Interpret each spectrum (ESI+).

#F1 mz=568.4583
strong (>30%): 102.0911 [C5H12NO+] 123.1165 [C9H15+] 311.2947 [C20H39O2+] 368.3524 [C23H46NO2+] 568.4557 [C33H62NO6+ (precursor)]
medium (5-30%): 81.0695 [C6H9+] 312.2983 369.3552
weak (<5%): 84.0804 [C5H10N+] 95.0856 [C7H11+] 103.0941 124.1201 128.1080 394.3692
Assignment: Ion C33H62NO6+, likely [M+H]+ of C33H61NO6; structure open. Likely class: Fatty Acyls. It comes off at 15.0 min.
Candidates for C33H61NO6 [M+H]+, with the chance of each: CCCCCCCCCCCCCCCCCC(=O)OCCN1C(C)(C)CC(OC(=O)CCC(=O)O)CC1(C)C (in silico) (0.22); other (0.78)

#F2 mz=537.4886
strong (>30%): 233.2258 [C17H29+] 251.2366 [C17H31O+] 269.2471 [C17H33O2+]
medium (5-30%): 81.0694 [C6H9+] 83.0855 [C6H11+] 95.0854 [C7H11+] 97.1010 [C7H13+] 109.1011 [C8H13+] 121.1010 [C9H13+] 135.1165 [C10H15+] 139.1113 [C9H15O+] 149.1325 [C11H17+] 252.2402 270.2501
Assignment: The ion is C34H65O4+. Likely class: Fatty Acyls. It comes off at 15.5 min.

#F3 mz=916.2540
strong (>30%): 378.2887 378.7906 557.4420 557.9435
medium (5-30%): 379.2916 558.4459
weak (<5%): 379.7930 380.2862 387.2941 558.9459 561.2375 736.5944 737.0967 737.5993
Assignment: Unassigned. It comes off at 16.2 min.

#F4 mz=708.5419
strong (>30%): 180.0866 [C6H14NO5+] 708.5404 [C41H74NO8+ (precursor)]
medium (5-30%): 126.0544 [C6H8NO2+] 162.0763 [C6H12NO4+] 204.0869 [C8H14NO5+] 222.0965 [C8H16NO6+] 690.5308 [C41H72NO7+ (H2O lost)]
weak (<5%): 95.0853 [C7H11+] 137.1325 [C10H17+] 144.0657 [C6H10NO3+] 191.1787 [C14H23+] 192.0865 223.0998 691.5322
Assignment: [M+H]+ of C41H73NO8. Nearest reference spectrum Bacteriohopanetetrol carbapseudopentose ether, CC(CCC(O)C(O)C(O)COC1C(N)C(O)C(O)C1(O)CO)C1CCC2(C)C1CCC1(C)C2CCC2C3(C)CCCC(C)(C)C3CCC21C; the fit is partial, so an isomer is as likely. Compound class: Prenol lipids. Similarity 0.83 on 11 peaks. It comes off at 15.8 min.

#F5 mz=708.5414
strong (>30%): 162.0758 [C6H12NO4+] 180.0865 [C6H14NO5+] 708.5402 [C41H74NO8+ (precursor)]
medium (5-30%): 126.0549 [C6H8NO2+] 144.0652 [C6H10NO3+] 181.0897 191.1791 [C14H23+] 192.0868 204.0863 [C8H14NO5+] 222.0971 [C8H16NO6+] 690.5291 [C41H72NO7+ (H2O lost)] 691.5347
weak (<5%): 95.0854 [C7H11+] 163.1480 [C12H19+]
Assignment: Level 3: C41H73NO8 | [M+H]+ | Bacteriohopanetetrol carbapseudopentose ether or isomer | CC(CCC(O)C(O)C(O)COC1C(N)C(O)C(O)C1(O)CO)C1CCC2(C)C1CCC1(C)C2CCC2C3(C)CCCC(C)(C)C3CCC21C. Compound class: Prenol lipids. It comes off at 15.1 min.

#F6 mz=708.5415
strong (>30%): 180.0868 [C6H14NO5+ (*OC1C(N)C(O)C(O)C1(O)CO)] 708.5406 [C41H74NO8+ (precursor)]
medium (5-30%): 126.0548 [C6H8NO2+] 144.0654 [C6H10NO3+] 162.0761 [C6H12NO4+ (*C1C(N)C(O)C(O)C1(O)CO)] 204.0856 [C8H14NO5+] 222.0968 [C8H16NO6+ (*C(O)COC1C(N)C(O)C(O)C1(O)CO)] 690.5309 [C41H72NO7+ (H2O lost)] 691.5345 [C41H73NO7+•]
weak (<5%): 95.0853 [C7H11+] 137.1331 [C10H17+] 163.1476 [C12H19+] 191.1806 672.5182
Assignment: C41H73NO8, seen as [M+H]+. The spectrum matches Bacteriohopanetetrol carbapseudopentose ether, O(CC(O)C(O)C(O)CCC(C)C1CCC2(C)C1CCC1(C)C2CCC2C3(C)CCCC(C)(C)C3CCC21C)C1C(N)C(O)C(O)C1(O)CO (MSI level 2). Class: Prenol lipids. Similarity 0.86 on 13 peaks. It comes off at 15.9 min.

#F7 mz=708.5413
strong (>30%): 162.0760 [C6H12NO4+] 180.0866 [C6H14NO5+] 222.0971 [C8H16NO6+] 708.5400 [C41H74NO8+ (precursor)]
medium (5-30%): 95.0854 [C7H11+] 126.0548 [C6H8NO2+] 144.0653 [C6H10NO3+] 181.0892 191.1800 [C14H23+] 192.0866 204.0864 [C8H14NO5+] 690.5302 [C41H72NO7+ (H2O lost)] 691.5332
weak (<5%): 672.5186
Assignment: Formula C41H73NO8, ion [M+H]+. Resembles Bacteriohopanetetrol carbapseudopentose ether (C(O)(C(O)CCC(C)C1CCC2(C)C1CCC1(C)C2CCC2C3(C)CCCC(C)(C)C3CCC21C)C(O)COC1C(N)C(O)C(O)C1(O)CO) but not peak for peak; possibly an isomer. Class: Lipids and lipid-like molecules > Prenol lipids. It comes off at 15.6 min.

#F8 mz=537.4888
strong (>30%): 233.2265 [C17H29+] 251.2367 [C17H31O+] 269.2472 [C17H33O2+]
medium (5-30%): 81.0699 [C6H9+] 83.0853 [C6H11+] 95.0856 [C7H11+] 97.1009 [C7H13+] 121.1009 [C9H13+] 125.0962 [C8H13O+] 135.1161 [C10H15+] 139.1109 [C9H15O+] 149.1325 [C11H17+] 252.2408 270.2508
Assignment: The ion is C34H65O4+. Likely class: Fatty Acyls. It comes off at 15.5 min.

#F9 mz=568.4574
strong (>30%): 102.0912 [C5H12NO+] 123.1167 [C9H15+] 311.2947 [C20H39O2+] 368.3525 [C23H46NO2+] 568.4569 [C33H62NO6+ (precursor)]
medium (5-30%): 81.0698 [C6H9+] 84.0806 [C5H10N+] 312.2983 369.3562
weak (<5%): 95.0857 [C7H11+] 124.1201 128.1071 [C7H14NO+] 370.3593 394.3689 [C25H48NO2+ (C8H14O4 lost)]
Assignment: Ion C33H62NO6+, likely [M+H]+ of C33H61NO6; structure open. Likely class: Fatty Acyls. It comes off at 15.3 min.
Candidates for C33H61NO6 [M+H]+, with the chance of each: CCCCCCCCCCCCCCCCCC(=O)OCCN1C(C)(C)CC(OC(=O)CCC(=O)O)CC1(C)C (in silico) (0.22); other (0.78)

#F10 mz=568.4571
strong (>30%): 102.0912 [C5H12NO+] 123.1166 [C9H15+] 311.2946 [C20H39O2+] 368.3524 [C23H46NO2+] 568.4572 [C33H62NO6+ (precursor)]
medium (5-30%): 81.0697 [C6H9+] 84.0807 [C5H10N+] 312.2980 369.3562 394.3683 [C25H48NO2+ (C8H14O4 lost)]
weak (<5%): 95.0853 [C7H11+] 124.1205 128.1065 [C7H14NO+] 370.3588
Assignment: Ion C33H62NO6+, likely [M+H]+ of C33H61NO6; structure open. Likely class: Fatty Acyls. It comes off at 15.3 min.
Candidates for C33H61NO6 [M+H]+, with the chance of each: CCCCCCCCCCCCCCCCCC(=O)OCCN1C(C)(C)CC(OC(=O)CCC(=O)O)CC1(C)C (in silico) (0.22); other (0.78)

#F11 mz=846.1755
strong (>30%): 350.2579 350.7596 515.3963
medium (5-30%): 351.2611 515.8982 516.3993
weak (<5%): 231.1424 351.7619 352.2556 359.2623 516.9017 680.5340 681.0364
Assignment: Not annotated. It comes off at 14.7 min.

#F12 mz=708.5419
strong (>30%): 180.0867 [C6H14NO5+ (*OC1C(N)C(O)C(O)C1(O)CO)] 708.5395 [C41H74NO8+ (precursor)]
medium (5-30%): 126.0548 [C6H8NO2+] 144.0649 [C6H10NO3+] 162.0762 [C6H12NO4+ (*C1C(N)C(O)C(O)C1(O)CO)] 204.0866 [C8H14NO5+] 222.0972 [C8H16NO6+ (*C(O)COC1C(N)C(O)C(O)C1(O)CO)] 690.5314 [C41H72NO7+ (H2O lost)]
weak (<5%): 95.0851 [C7H11+] 98.0598 137.1319 [C10H17+] 149.1320 [C11H17+] 192.0867 672.5138
Assignment: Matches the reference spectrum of Bacteriohopanetetrol carbapseudopentose ether. Formula C41H73NO8, ion [M+H]+, structure CC(CCC(O)C(O)C(O)COC1C(N)C(O)C(O)C1(O)CO)C1CCC2(C)C1CCC1(C)C2CCC2C3(C)CCCC(C)(C)C3CCC21C. Class: Prenol lipids. It comes off at 15.8 min.

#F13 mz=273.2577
strong (>30%): 95.0855 [C7H11+ (C13H22 lost)] 107.0855 [C8H11+ (C12H22 lost)] 109.1014 [C8H13+ (C12H20 lost)] 121.1012 [C9H13+ (C11H20 lost)] 149.1324 [C11H17+ (C9H16 lost)] 217.1954 [C16H25+ (C4H8 lost)] 273.2580 [C20H33+ (precursor)]
medium (5-30%): 81.0700 [C6H9+ (C14H24 lost)] 93.0696 [C7H9+ (C13H24 lost)] 119.0850 [C9H11+ (C11H22 lost)] 123.1167 [C9H15+ (C11H18 lost)] 135.1164 [C10H15+ (C10H18 lost)] 161.1324 [C12H17+ (C8H16 lost)] 163.1482 [C12H19+ (C8H14 lost)]
Assignment: The ion is C20H33+. It comes off at 15.1 min.

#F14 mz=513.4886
strong (>30%): 239.2367 [C16H31O+] 257.2474 [C16H33O2+]
medium (5-30%): 71.0854 [C5H11+] 81.0697 [C6H9+] 83.0856 [C6H11+] 85.1008 [C6H13+] 95.0854 [C7H11+] 97.1010 [C7H13+] 109.1009 [C8H13+] 123.1168 [C9H15+] 240.2403 258.2510 275.2578 [C16H35O3+]
weak (<5%): 221.2265 [C16H29+]
Assignment: The ion is C32H65O4+. Likely class: Fatty Acyls. It comes off at 15.8 min.

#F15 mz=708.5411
strong (>30%): 180.0866 [C6H14NO5+] 708.5408 [C41H74NO8+ (precursor)]
medium (5-30%): 126.0546 [C6H8NO2+] 144.0658 [C6H10NO3+] 162.0758 [C6H12NO4+] 191.1792 [C14H23+] 204.0863 [C8H14NO5+] 222.0974 [C8H16NO6+] 690.5288 [C41H72NO7+ (H2O lost)] 691.5331
weak (<5%): 95.0858 [C7H11+] 137.1322 [C10H17+] 192.0865 706.5266
Assignment: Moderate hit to Bacteriohopanetetrol carbapseudopentose ether, CC(CCC(O)C(O)C(O)COC1C(N)C(O)C(O)C1(O)CO)C1CCC2(C)C1CCC1(C)C2CCC2C3(C)CCCC(C)(C)C3CCC21C; C41H73NO8 as [M+H]+. The formula is firmer than the structure. Compound class: Prenol lipids. It comes off at 14.9 min.

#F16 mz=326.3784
strong (>30%): 186.2215 [C12H28N+ (C10H20 lost)] 326.3780 [C22H48N+ (precursor)]
weak (<5%): 184.2069 187.2254
Assignment: [M]+ of C22H48N: Didecyl-dimethylammonium, CCCCCCCCCC[N+](C)(C)CCCCCCCCCC, or an isomer much like it. Likely class: Organonitrogen compounds. It comes off at 14.1 min.
Candidates for C22H48N [M]+, with the chance of each: Didecyl-dimethylammonium, CCCCCCCCCC[N+](C)(C)CCCCCCCCCC (0.96); other (0.04)

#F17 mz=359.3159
strong (>30%): 85.1008 [C6H13+] 95.0853 [C7H11+] 109.1011 [C8H13+] 267.2682 [C18H35O+ (C3H8O3 lost)] 341.3044 [C21H41O3+ (H2O lost)]
medium (5-30%): 71.0847 [C5H11+] 81.0695 [C6H9+] 83.0852 [C6H11+] 97.1009 [C7H13+] 111.1164 [C8H15+] 123.1162 [C9H15+] 268.2718 285.2788 [C18H37O2+ (C3H6O2 lost)] 342.3083
Assignment: C21H42O4, [M+H]+: MG 18:0 or an isomer (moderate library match). (monoacylglycerol). It comes off at 16.0 min.

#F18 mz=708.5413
strong (>30%): 180.0862 [C6H14NO5+] 708.5400 [C41H74NO8+ (precursor)]
medium (5-30%): 126.0549 [C6H8NO2+] 144.0655 [C6H10NO3+] 162.0758 [C6H12NO4+] 204.0862 [C8H14NO5+] 222.0968 [C8H16NO6+] 690.5290 [C41H72NO7+ (H2O lost)] 691.5327
weak (<5%): 95.0850 [C7H11+] 181.0894 191.1789 [C14H23+] 192.0866 672.5199
Assignment: [M+H]+ of C41H73NO8. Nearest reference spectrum Bacteriohopanetetrol carbapseudopentose ether, CC(CCC(O)C(O)C(O)COC1C(N)C(O)C(O)C1(O)CO)C1CCC2(C)C1CCC1(C)C2CCC2C3(C)CCCC(C)(C)C3CCC21C; the fit is partial, so an isomer is as likely. (Prenol lipids). It comes off at 15.1 min.

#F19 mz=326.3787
strong (>30%): 186.2214 [C12H28N+ (C10H20 lost)] 326.3780 [C22H48N+ (precursor)]
weak (<5%): 184.2065 [C12H26N+ (C10H22 lost)] 187.2249
Assignment: [M]+ of C22H48N: Didecyl-dimethylammonium, CCCCCCCCCC[N+](C)(C)CCCCCCCCCC, or an isomer much like it. Likely class: Organonitrogen compounds. It comes off at 14.0 min.
Candidates for C22H48N [M]+, with the chance of each: Didecyl-dimethylammonium, CCCCCCCCCC[N+](C)(C)CCCCCCCCCC (0.96); other (0.04)

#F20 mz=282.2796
strong (>30%): 282.2790 [C18H36NO+ (precursor)]
medium (5-30%): 69.0699 [C5H9+] 81.0692 [C6H9+] 83.0854 [C6H11+ (C12H25NO lost)] 93.0695 [C7H9+ (C11H27NO lost)] 95.0857 [C7H11+ (C11H25NO lost)] 97.0644 [C6H9O+ (C12H27N lost)] 97.1009 [C7H13+ (C11H23NO lost)] 100.0752 [C5H10NO+ (C13H26 lost)] 111.1171 [C8H15+ (C10H21NO lost)] 114.0916 [C6H12NO+ (C12H24 lost)] 135.1172 [C10H15+ (C8H21NO lost)] 247.2421 [C18H31+ (H2O + NH3 lost)] 265.2521 [C18H33O+ (NH3 lost)]
Assignment: C18H35NO, seen as [M+H]+: FA 18:1 amide. Compound class: fatty acid amide. It comes off at 14.7 min.

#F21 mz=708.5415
strong (>30%): 162.0761 [C6H12NO4+] 180.0868 [C6H14NO5+] 222.0975 [C8H16NO6+] 708.5413 [C41H74NO8+ (precursor)]
medium (5-30%): 126.0549 [C6H8NO2+] 144.0656 [C6H10NO3+] 181.0900 191.1794 [C14H23+] 192.0869 204.0869 [C8H14NO5+] 690.5315 [C41H72NO7+ (H2O lost)] 691.5338
weak (<5%): 137.1326 [C10H17+] 672.5204
Assignment: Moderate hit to Bacteriohopanetetrol carbapseudopentose ether, CC(CCC(O)C(O)C(O)COC1C(N)C(O)C(O)C1(O)CO)C1CCC2(C)C1CCC1(C)C2CCC2C3(C)CCCC(C)(C)C3CCC21C; C41H73NO8 as [M+H]+. The formula is firmer than the structure. Compound class: Lipids and lipid-like molecules / Prenol lipids. It comes off at 15.1 min.

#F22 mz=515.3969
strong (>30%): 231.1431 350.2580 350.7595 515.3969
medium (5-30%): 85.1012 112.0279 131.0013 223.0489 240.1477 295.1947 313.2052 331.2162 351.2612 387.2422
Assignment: Unassigned. It comes off at 14.6 min.

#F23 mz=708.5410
strong (>30%): 162.0758 [C6H12NO4+] 180.0865 [C6H14NO5+] 222.0970 [C8H16NO6+] 708.5402 [C41H74NO8+ (precursor)]
medium (5-30%): 126.0546 [C6H8NO2+] 137.1326 [C10H17+] 144.0655 [C6H10NO3+] 181.0900 191.1789 [C14H23+] 192.0868 204.0866 [C8H14NO5+] 690.5311 [C41H72NO7+ (H2O lost)] 691.5341
weak (<5%): 95.0852 [C7H11+]
Assignment: [M+H]+ of C41H73NO8. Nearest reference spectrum Bacteriohopanetetrol carbapseudopentose ether, CC(CCC(O)C(O)C(O)COC1C(N)C(O)C(O)C1(O)CO)C1CCC2(C)C1CCC1(C)C2CCC2C3(C)CCCC(C)(C)C3CCC21C; the fit is partial, so an isomer is as likely. Class: Lipids and lipid-like molecules > Prenol lipids. It comes off at 15.6 min.

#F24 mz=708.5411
strong (>30%): 180.0865 [C6H14NO5+] 708.5414 [C41H74NO8+ (precursor)]
medium (5-30%): 126.0549 [C6H8NO2+] 144.0654 [C6H10NO3+] 162.0762 [C6H12NO4+] 204.0867 [C8H14NO5+] 222.0973 [C8H16NO6+] 690.5306 [C41H72NO7+ (H2O lost)] 691.5340
weak (<5%): 95.0857 [C7H11+] 181.0903 191.1791 [C14H23+] 192.0864 672.5191
Assignment: Formula C41H73NO8, ion [M+H]+. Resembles Bacteriohopanetetrol carbapseudopentose ether (CC(CCC(O)C(O)C(O)COC1C(N)C(O)C(O)C1(O)CO)C1CCC2(C)C1CCC1(C)C2CCC2C3(C)CCCC(C)(C)C3CCC21C) but not peak for peak; possibly an isomer. Compound class: Prenol lipids. It comes off at 15.3 min.

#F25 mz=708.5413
strong (>30%): 162.0759 [C6H12NO4+] 180.0864 [C6H14NO5+] 222.0970 [C8H16NO6+] 708.5404 [C41H74NO8+ (precursor)]
medium (5-30%): 95.0859 [C7H11+] 126.0548 [C6H8NO2+] 144.0651 [C6H10NO3+] 191.1792 [C14H23+] 192.0864 204.0866 [C8H14NO5+] 690.5299 [C41H72NO7+ (H2O lost)] 691.5342
weak (<5%): 181.0905 672.5200
Assignment: Level 3: C41H73NO8 | [M+H]+ | Bacteriohopanetetrol carbapseudopentose ether or isomer | CC(CCC(O)C(O)C(O)COC1C(N)C(O)C(O)C1(O)CO)C1CCC2(C)C1CCC1(C)C2CCC2C3(C)CCCC(C)(C)C3CCC21C. Belongs to Lipids and lipid-like molecules / Prenol lipids. It comes off at 15.6 min.

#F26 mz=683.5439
strong (>30%): 353.2664 [C19H38NaO4+]
medium (5-30%): 112.0281 231.1427 350.2580 350.7588 354.2695 515.8969
weak (<5%): 121.0331 223.0508 232.1452 295.1935 515.3967 516.3978 516.8984
Assignment: The ion is C38H76NaO8+. It comes off at 14.4 min.

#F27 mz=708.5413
strong (>30%): 180.0865 [C6H14NO5+] 708.5411 [C41H74NO8+ (precursor)]
medium (5-30%): 126.0546 [C6H8NO2+] 144.0657 [C6H10NO3+] 162.0760 [C6H12NO4+] 191.1797 [C14H23+] 204.0869 [C8H14NO5+] 222.0971 [C8H16NO6+] 690.5316 [C41H72NO7+ (H2O lost)] 691.5336 706.5259
weak (<5%): 95.0852 [C7H11+] 181.0904 192.0870
Assignment: Level 3: C41H73NO8 | [M+H]+ | Bacteriohopanetetrol carbapseudopentose ether or isomer | CC(CCC(O)C(O)C(O)COC1C(N)C(O)C(O)C1(O)CO)C1CCC2(C)C1CCC1(C)C2CCC2C3(C)CCCC(C)(C)C3CCC21C. Belongs to Prenol lipids. It comes off at 14.8 min.

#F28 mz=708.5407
strong (>30%): 180.0866 [C6H14NO5+] 708.5402 [C41H74NO8+ (precursor)]
medium (5-30%): 126.0547 [C6H8NO2+] 144.0655 [C6H10NO3+] 162.0760 [C6H12NO4+] 204.0868 [C8H14NO5+] 222.0971 [C8H16NO6+] 690.5311 [C41H72NO7+ (H2O lost)]
weak (<5%): 95.0857 [C7H11+] 181.0900 191.1797 [C14H23+] 192.0864 672.5212 691.5347
Assignment: C41H73NO8, [M+H]+: Bacteriohopanetetrol carbapseudopentose ether or an isomer (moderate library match). CC(CCC(O)C(O)C(O)COC1C(N)C(O)C(O)C1(O)CO)C1CCC2(C)C1CCC1(C)C2CCC2C3(C)CCCC(C)(C)C3CCC21C. Compound class: Lipids and lipid-like molecules > Prenol lipids. It comes off at 15.3 min.

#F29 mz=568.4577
strong (>30%): 102.0911 [C5H12NO+] 123.1167 [C9H15+] 311.2945 [C20H39O2+] 368.3523 [C23H46NO2+] 568.4567 [C33H62NO6+ (precursor)]
medium (5-30%): 81.0697 [C6H9+] 84.0806 [C5H10N+] 312.2979 369.3561
weak (<5%): 95.0858 [C7H11+] 103.0944 124.1199 128.1069 [C7H14NO+] 394.3682 [C25H48NO2+ (C8H14O4 lost)]
Assignment: Ion C33H62NO6+, likely [M+H]+ of C33H61NO6; structure open. Likely class: Fatty Acyls. It comes off at 15.1 min.
Candidates for C33H61NO6 [M+H]+, with the chance of each: CCCCCCCCCCCCCCCCCC(=O)OCCN1C(C)(C)CC(OC(=O)CCC(=O)O)CC1(C)C (in silico) (0.22); other (0.78)

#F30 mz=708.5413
strong (>30%): 180.0869 [C6H14NO5+] 708.5403 [C41H74NO8+ (precursor)]
medium (5-30%): 126.0549 [C6H8NO2+] 144.0651 [C6H10NO3+] 162.0758 [C6H12NO4+] 191.1793 [C14H23+] 204.0862 [C8H14NO5+] 222.0975 [C8H16NO6+] 690.5296 [C41H72NO7+ (H2O lost)] 691.5344 706.5256
weak (<5%): 95.0859 [C7H11+] 163.1486 [C12H19+] 192.0865
Assignment: Level 3: C41H73NO8 | [M+H]+ | Bacteriohopanetetrol carbapseudopentose ether or isomer | CC(CCC(O)C(O)C(O)COC1C(N)C(O)C(O)C1(O)CO)C1CCC2(C)C1CCC1(C)C2CCC2C3(C)CCCC(C)(C)C3CCC21C. Class: Lipids and lipid-like molecules > Prenol lipids. It comes off at 14.8 min.

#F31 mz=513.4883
strong (>30%): 239.2369 [C16H31O+] 257.2475 [C16H33O2+]
medium (5-30%): 71.0850 [C5H11+] 81.0697 [C6H9+] 83.0854 [C6H11+] 85.1010 [C6H13+] 95.0852 [C7H11+] 97.1005 [C7H13+] 103.0749 [C5H11O2+] 109.1014 [C8H13+] 123.1167 [C9H15+] 240.2405 258.2510 275.2581 [C16H35O3+]
Assignment: The ion is C32H65O4+. Likely class: Fatty Acyls. It comes off at 15.8 min.

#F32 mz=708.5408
strong (>30%): 180.0864 [C6H14NO5+] 708.5399 [C41H74NO8+ (precursor)]
medium (5-30%): 126.0545 [C6H8NO2+] 144.0655 [C6H10NO3+] 162.0759 [C6H12NO4+] 191.1799 [C14H23+] 204.0860 [C8H14NO5+] 222.0970 [C8H16NO6+] 690.5290 [C41H72NO7+ (H2O lost)] 691.5327 706.5237
weak (<5%): 95.0848 [C7H11+] 181.0893 192.0875
Assignment: C41H73NO8, [M+H]+: Bacteriohopanetetrol carbapseudopentose ether or an isomer (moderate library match). CC(CCC(O)C(O)C(O)COC1C(N)C(O)C(O)C1(O)CO)C1CCC2(C)C1CCC1(C)C2CCC2C3(C)CCCC(C)(C)C3CCC21C. (Lipids and lipid-like molecules > Prenol lipids). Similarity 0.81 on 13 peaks. It comes off at 14.8 min.

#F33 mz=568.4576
strong (>30%): 102.0911 [C5H12NO+] 123.1164 [C9H15+] 311.2943 [C20H39O2+] 368.3520 [C23H46NO2+] 568.4567 [C33H62NO6+ (precursor)]
medium (5-30%): 81.0697 [C6H9+] 312.2974 369.3557
weak (<5%): 84.0813 [C5H10N+] 95.0856 [C7H11+] 103.0942 124.1199 128.1063 [C7H14NO+] 394.3678 [C25H48NO2+ (C8H14O4 lost)]
Assignment: Ion C33H62NO6+, likely [M+H]+ of C33H61NO6; structure open. Likely class: Fatty Acyls. It comes off at 15.1 min.
Candidates for C33H61NO6 [M+H]+, with the chance of each: CCCCCCCCCCCCCCCCCC(=O)OCCN1C(C)(C)CC(OC(=O)CCC(=O)O)CC1(C)C (in silico) (0.22); other (0.78)

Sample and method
Organism or sample type: Burkholderia
Instrument: impact
Medium: LB
Strain: Burkholderia cenocepacia K56-2
Genotype: hmgA variant
Extract: ethyl acetate
Study: Burkholderia trimethoprim LB
